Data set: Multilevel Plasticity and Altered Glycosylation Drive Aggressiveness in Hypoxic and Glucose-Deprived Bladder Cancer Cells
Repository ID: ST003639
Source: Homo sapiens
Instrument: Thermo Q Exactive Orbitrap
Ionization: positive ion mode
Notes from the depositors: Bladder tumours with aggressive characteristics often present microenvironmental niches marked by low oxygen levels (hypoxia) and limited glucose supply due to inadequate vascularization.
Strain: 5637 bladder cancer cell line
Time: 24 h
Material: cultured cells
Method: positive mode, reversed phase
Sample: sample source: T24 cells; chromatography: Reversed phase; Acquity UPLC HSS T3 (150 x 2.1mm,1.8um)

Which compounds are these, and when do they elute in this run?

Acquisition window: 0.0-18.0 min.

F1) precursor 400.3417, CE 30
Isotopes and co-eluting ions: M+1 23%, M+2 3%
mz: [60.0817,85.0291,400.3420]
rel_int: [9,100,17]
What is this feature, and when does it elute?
Composition C23H46NO4+; not identified further. Likely class: Fatty Acyls. Confidence 1.00. Retention time: 7.01 min.

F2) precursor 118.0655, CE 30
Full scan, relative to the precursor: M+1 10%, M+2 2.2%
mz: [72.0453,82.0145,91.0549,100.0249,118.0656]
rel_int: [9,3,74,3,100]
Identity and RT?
Composition C8H8N+; not identified further. Possibly formed in the source. Confidence 0.98. Retention time: 2.00 min.

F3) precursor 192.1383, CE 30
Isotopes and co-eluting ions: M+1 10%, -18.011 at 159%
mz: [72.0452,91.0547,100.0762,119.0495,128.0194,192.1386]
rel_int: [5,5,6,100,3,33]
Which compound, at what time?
Composition C12H18NO+; not identified further. Likely class: Benzene and substituted derivatives. Confidence 1.00. Retention time: 5.18 min.

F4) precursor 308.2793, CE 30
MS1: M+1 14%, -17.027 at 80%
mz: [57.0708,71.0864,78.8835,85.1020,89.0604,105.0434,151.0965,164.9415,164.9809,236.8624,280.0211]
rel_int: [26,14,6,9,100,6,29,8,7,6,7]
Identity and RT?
C16H38NO4+; most likely C16H34O4 as [M+NH4]+. No structure assigned. Confidence 0.94. Retention time: 8.23 min.
Candidates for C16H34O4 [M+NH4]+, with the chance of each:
- 2-[2-(2-decoxyethoxy)ethoxy]ethanol, CCCCCCCCCCOCCOCCOCCO (48%)
- something else (52%)

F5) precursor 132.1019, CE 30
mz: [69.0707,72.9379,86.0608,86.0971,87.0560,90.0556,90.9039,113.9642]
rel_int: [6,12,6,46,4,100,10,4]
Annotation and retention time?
Fragment formulas: 90.0556 C3H8NO2+, 86.0971 C5H12N+, 69.0707 C5H9+. C6H14NO2+; most likely C6H13NO2 as [M+H]+. No structure assigned. Likely class: Carboxylic acids and derivatives. Confidence 0.97. Retention time: 0.89 min.
Candidates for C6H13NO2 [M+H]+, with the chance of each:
- 2-(propan-2-ylamino)propanoic acid, CC(C)NC(C)C(=O)O (13%)
- Leucine, CC(C)CC(N)C(=O)O (7%)
- something else (80%)

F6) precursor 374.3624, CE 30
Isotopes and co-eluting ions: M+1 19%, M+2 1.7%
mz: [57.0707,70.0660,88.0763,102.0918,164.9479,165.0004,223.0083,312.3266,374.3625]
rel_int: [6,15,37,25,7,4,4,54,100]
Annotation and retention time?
Composition C22H48NO3+; not identified further. Confidence 1.00. Retention time: 6.56 min.

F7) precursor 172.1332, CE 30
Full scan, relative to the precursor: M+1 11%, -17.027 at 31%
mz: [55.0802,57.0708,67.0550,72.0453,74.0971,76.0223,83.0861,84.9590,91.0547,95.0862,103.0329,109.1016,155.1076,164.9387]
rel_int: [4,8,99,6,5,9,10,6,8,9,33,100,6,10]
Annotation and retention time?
Composition C9H18NO2+; not identified further. Confidence 1.00. Retention time: 9.24 min.

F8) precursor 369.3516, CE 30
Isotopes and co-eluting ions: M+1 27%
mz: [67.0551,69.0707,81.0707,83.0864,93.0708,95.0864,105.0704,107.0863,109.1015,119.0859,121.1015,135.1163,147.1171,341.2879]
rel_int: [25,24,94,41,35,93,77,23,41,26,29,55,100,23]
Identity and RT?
Assigned ions: 147.1171 C11H15+, 81.0707 C6H9+. Composition C27H45+; not identified further. Likely class: Steroids and steroid derivatives. Confidence 1.00. Retention time: 7.99 min.

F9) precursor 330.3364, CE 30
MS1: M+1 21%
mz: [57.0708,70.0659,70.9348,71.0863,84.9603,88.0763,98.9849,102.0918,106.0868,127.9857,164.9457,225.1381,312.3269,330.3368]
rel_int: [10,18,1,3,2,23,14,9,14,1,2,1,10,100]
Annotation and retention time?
Main product ions: 312.3269 C20H42NO+, 71.0863 C5H11+, 57.0708 C4H9+. Composition C20H44NO2+; not identified further. Confidence 1.00. Retention time: 6.52 min.

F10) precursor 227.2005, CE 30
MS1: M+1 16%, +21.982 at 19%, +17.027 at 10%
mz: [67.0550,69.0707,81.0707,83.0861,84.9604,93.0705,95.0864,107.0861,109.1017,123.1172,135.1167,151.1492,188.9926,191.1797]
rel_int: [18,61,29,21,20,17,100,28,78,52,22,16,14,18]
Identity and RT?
C14H27O2+; most likely C14H26O2 as [M+H]+. No structure assigned. Confidence 0.87. Retention time: 6.97 min.
Candidates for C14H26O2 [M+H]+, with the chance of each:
- oxacyclopentadecan-8-one, O=C1CCCCCCCOCCCCCC1 (6%)
- 14-hydroxytetradec-9-en-2-one, CC(=O)CCCCCCC=CCCCCO (5%)
- tetradeca-5,9-diene-1,14-diol, OCCCCC=CCCC=CCCCCO (4%)
- something else (85%)

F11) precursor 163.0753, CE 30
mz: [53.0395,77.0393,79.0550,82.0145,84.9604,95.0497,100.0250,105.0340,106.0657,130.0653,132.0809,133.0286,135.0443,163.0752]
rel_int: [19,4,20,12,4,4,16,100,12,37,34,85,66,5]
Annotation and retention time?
Assigned ions: 135.0443 C8H7O2+, 133.0286 C8H5O2+, 105.0340 C7H5O+, 95.0497 C6H7O+, 79.0550 C6H7+, 53.0395 C4H5+. Composition C10H11O2+; not identified further. Confidence 0.99. Retention time: 8.39 min.
Candidates, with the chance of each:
- Ethyl 4-methoxybenzoate, CCOC(=O)c1ccc(OC)cc1 as [M+H-H2O]+ (30%)
- Allyl benzoate, C=CCOC(=O)c1ccccc1 as [M+H]+ (13%)
- Ethyl 2-methoxybenzoate, CCOC(=O)c1ccccc1OC as [M+H-H2O]+ (4%)
- something else (53%)

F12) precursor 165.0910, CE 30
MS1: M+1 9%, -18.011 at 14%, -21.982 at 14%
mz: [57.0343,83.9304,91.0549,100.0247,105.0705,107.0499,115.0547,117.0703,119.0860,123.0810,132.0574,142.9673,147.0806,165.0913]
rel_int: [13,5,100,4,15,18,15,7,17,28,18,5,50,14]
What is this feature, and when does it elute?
C10H13O2+; most likely C10H12O2 as [M+H]+. No structure assigned. Confidence 1.00. Retention time: 2.81 min.
Candidates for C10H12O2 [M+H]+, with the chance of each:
- p-Methoxy coumaryl alcohol, COc1ccc(C=CCO)cc1 (29%)
- Eugenol, C=CCc1ccc(O)c(OC)c1 (8%)
- something else (63%)

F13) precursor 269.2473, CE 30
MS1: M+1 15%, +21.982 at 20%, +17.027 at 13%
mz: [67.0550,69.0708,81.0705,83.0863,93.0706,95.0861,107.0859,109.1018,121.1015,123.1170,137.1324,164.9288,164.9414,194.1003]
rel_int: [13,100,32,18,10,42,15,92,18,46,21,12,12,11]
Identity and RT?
Fragments: 137.1324 C10H17+, 123.1170 C9H15+, 109.1018 C8H13+, 95.0861 C7H11+, 81.0705 C6H9+, 69.0708 C5H9+. Composition C17H33O2+; not identified further. Confidence 1.00. Retention time: 8.72 min.

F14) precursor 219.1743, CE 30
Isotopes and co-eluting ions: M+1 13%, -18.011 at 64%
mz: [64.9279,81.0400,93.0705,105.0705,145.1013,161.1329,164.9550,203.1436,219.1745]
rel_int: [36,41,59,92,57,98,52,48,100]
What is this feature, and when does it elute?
Fragment formulas: 203.1436 C14H19O+, 161.1329 C12H17+, 145.1013 C11H13+, 105.0705 C8H9+, 93.0705 C7H9+. Composition C15H23O+; not identified further. Confidence 0.97. Retention time: 7.34 min.
Candidates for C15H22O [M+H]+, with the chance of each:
- 4-[2-methyl-5-(2-methylpropyl)phenyl]butan-2-one, CC(=O)CCc1cc(CC(C)C)ccc1C (13%)
- CC(=O)CCC1C(C2=CCC=C2C)C1(C)C (4%)
- CC1=CCC=C1C1C2CCC1(C)OC2(C)C (3%)
- something else (80%)

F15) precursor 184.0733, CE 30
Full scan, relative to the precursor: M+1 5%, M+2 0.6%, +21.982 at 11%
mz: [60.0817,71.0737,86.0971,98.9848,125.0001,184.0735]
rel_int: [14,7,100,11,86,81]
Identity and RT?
Putatively Phosphocholine (C5H15NO4P, [M]+): C(COP(=O)(O)O)[N+](C)(C)C Stereochemistry is not determined. Retention time: 0.84 min.

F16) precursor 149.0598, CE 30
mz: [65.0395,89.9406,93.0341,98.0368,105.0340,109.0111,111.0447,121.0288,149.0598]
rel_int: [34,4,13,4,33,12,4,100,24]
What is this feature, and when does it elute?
Main product ions: 121.0288 C7H5O2+, 105.0340 C7H5O+, 65.0395 C5H5+. Composition C9H9O2+; not identified further. Confidence 1.00. Retention time: 7.19 min.
Candidates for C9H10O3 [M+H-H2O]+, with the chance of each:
- Ethyl salicylate, CCOC(=O)c1ccccc1O (36%)
- 2-Ethoxybenzoic acid, CCOc1ccccc1C(=O)O (3%)
- something else (61%)

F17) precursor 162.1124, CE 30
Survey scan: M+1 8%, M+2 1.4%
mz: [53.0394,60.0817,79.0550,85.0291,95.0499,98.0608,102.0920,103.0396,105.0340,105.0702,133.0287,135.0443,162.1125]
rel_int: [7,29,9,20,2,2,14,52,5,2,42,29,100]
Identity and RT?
Composition C7H16NO3+; not identified further. Confidence 1.00. Retention time: 0.84 min.

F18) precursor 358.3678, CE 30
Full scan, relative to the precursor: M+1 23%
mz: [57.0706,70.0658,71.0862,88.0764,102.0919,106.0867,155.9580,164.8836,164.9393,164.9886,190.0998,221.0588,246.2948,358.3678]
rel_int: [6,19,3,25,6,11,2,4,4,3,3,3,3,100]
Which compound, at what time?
Composition C22H48NO2+; not identified further. Confidence 1.00. Retention time: 7.38 min.

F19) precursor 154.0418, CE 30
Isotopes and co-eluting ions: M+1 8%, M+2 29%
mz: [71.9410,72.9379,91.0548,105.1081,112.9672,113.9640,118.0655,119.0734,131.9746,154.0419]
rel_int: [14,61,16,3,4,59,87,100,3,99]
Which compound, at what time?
Composition C8H9ClN+; not identified further. Possibly formed in the source. Confidence 0.98. Retention time: 2.02 min.

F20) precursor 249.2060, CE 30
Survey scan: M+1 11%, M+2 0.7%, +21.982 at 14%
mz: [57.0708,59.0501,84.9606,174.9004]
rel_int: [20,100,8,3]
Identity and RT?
Composition C13H29O4+; not identified further. Likely class: Organooxygen compounds. Confidence 0.98. Retention time: 5.60 min.

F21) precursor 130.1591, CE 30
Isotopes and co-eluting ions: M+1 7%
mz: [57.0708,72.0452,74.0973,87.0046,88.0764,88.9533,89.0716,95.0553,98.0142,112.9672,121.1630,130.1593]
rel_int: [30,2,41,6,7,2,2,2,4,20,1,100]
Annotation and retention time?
Fragment formulas: 74.0973 C4H12N+, 57.0708 C4H9+. Composition C8H20N+; not identified further. Confidence 0.99. Retention time: 8.99 min.

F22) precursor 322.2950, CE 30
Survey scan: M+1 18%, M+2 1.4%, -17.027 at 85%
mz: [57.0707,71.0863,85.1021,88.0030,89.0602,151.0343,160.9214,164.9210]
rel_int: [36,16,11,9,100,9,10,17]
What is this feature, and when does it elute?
C17H40NO4+; most likely C17H36O4 as [M+NH4]+. No structure assigned. Likely class: Organooxygen compounds. Confidence 0.92. Retention time: 9.00 min.
Candidates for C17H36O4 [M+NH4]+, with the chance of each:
- 2-[2-(2-undecoxyethoxy)ethoxy]ethanol, CCCCCCCCCCCOCCOCCOCCO (46%)
- something else (54%)

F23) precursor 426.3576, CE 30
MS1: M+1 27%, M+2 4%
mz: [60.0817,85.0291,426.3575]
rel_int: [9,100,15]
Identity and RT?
Composition C25H48NO4+; not identified further. Confidence 1.00. Retention time: 7.23 min.

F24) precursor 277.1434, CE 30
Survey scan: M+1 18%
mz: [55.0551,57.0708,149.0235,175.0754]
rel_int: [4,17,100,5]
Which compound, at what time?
C16H21O4+; most likely C16H20O4 as [M+H]+. No structure assigned. Confidence 0.71. Retention time: 6.30 min.
Candidates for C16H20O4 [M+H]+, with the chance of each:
- Phthalic acid, isobutyl 2-methylallyl ester, C=C(C)COC(=O)c1ccccc1C(=O)OCC(C)C (9%)
- C=C(C)COC(=O)c1ccccc1C(=O)OCCCC (in silico) (4%)
- something else (87%)

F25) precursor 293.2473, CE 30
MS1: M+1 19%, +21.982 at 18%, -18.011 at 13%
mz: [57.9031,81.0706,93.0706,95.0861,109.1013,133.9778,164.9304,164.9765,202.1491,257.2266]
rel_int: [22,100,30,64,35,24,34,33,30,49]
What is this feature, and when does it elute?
Peaks explained: 95.0861 C7H11+, 81.0706 C6H9+. Composition C19H33O2+; not identified further. Confidence 0.96. Retention time: 9.54 min.
